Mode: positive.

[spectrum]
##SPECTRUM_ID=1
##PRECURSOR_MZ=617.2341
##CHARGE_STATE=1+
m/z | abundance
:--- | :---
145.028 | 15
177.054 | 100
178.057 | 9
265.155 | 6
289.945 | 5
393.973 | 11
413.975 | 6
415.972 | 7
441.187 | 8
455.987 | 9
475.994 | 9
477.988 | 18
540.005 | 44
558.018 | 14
Ion C30H37N2O12+, likely [M+H]+ of C30H36N2O12; structure open. Elutes at 3.5 min.
Assigned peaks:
145.028 = C9H5O2+
177.054 = C10H9O3+
441.187 = C25H29O7+ (loss of C5H8N2O5)
Candidates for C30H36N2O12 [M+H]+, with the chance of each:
COc1cc(C=CC(=O)NCCCCNC(=O)C=Cc2ccc(OC3OC(C(=O)O)C(O)C(O)C3O)c(OC)c2)ccc1O (in silico): 0.18
not listed: 0.82

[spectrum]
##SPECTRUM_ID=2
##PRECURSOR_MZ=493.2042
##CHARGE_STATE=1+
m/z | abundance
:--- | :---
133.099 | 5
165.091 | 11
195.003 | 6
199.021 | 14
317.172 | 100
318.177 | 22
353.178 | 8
Ion C23H34NaO10+, likely [M+Na]+ of C23H34O10; structure open. Elutes at 4.6 min.
Assigned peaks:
133.099 = C10H13+
199.021 = C6H8NaO6+
353.178 = C15H29O9+ (loss of C8H5NaO)
Candidates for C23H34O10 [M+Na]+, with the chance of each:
CCCCCC(O)CC(=O)CCc1ccc(OC2OC(C(=O)O)C(O)C(O)C2O)c(OC)c1: 0.10
not listed: 0.90

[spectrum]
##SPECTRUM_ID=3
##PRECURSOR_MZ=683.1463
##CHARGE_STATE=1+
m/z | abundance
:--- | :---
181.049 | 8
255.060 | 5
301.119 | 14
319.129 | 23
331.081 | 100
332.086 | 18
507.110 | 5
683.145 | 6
Ion C29H31O19+, likely [M+H]+ of C29H30O19; structure open. Likely class: Flavonoids. Elutes at 3.3 min.
Assigned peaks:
331.081 = C17H15O7+
507.110 = C23H23O13+ (loss of C6H8O6)
683.145 = C29H31O19+ (precursor)
Candidates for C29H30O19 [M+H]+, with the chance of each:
Tricin 7-diglucuronoside, COc1cc(-c2cc(=O)c3c(O)cc(OC4OC(C(=O)O)C(O)C(O)C4OC4OC(C(=O)O)C(O)C(O)C4O)cc3o2)cc(OC)c1O: 0.14
not listed: 0.86

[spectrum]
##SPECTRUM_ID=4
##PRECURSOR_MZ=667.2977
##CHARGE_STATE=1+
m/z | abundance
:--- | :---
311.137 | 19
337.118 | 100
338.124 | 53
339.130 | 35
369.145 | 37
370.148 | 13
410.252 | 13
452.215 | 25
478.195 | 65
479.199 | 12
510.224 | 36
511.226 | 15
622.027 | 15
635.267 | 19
Ion C34H43N4O10+, likely [M+H]+ of C34H42N4O10; structure open. Likely class: Tetrapyrroles and derivatives. Elutes at 3.6 min.
Assigned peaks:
311.137 = C18H19N2O3+
337.118 = C19H17N2O4+
338.124 = C19H18N2O4+•
410.252 = C22H36NO6+
452.215 = C25H30N3O5+
478.195 = C26H28N3O6+ (loss of C8H15NO4)
510.224 = C32H32NO5+ (loss of C2H11N3O5)
635.267 = C33H39N4O9+ (loss of CH4O)
Candidates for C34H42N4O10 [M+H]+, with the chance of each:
COC(=O)C1C(=O)c2c([nH]c(CC3NC(=O)C(C)=C3CCO)c2C)C1c1[nH]c(CC2NC(=O)C(C(O)CO)=C2C)c(C)c1CCC(=O)O (in silico): 0.16
not listed: 0.84

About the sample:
Source: Mus musculus
Acquired on: maXis
Material: feces
Extract: 50% methanol
Sex: male
Time: day 0
Treatment: Salmonella infection
Method: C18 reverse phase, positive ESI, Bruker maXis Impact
Health: healthy
Title: SEED - Mouse Fecal Samples
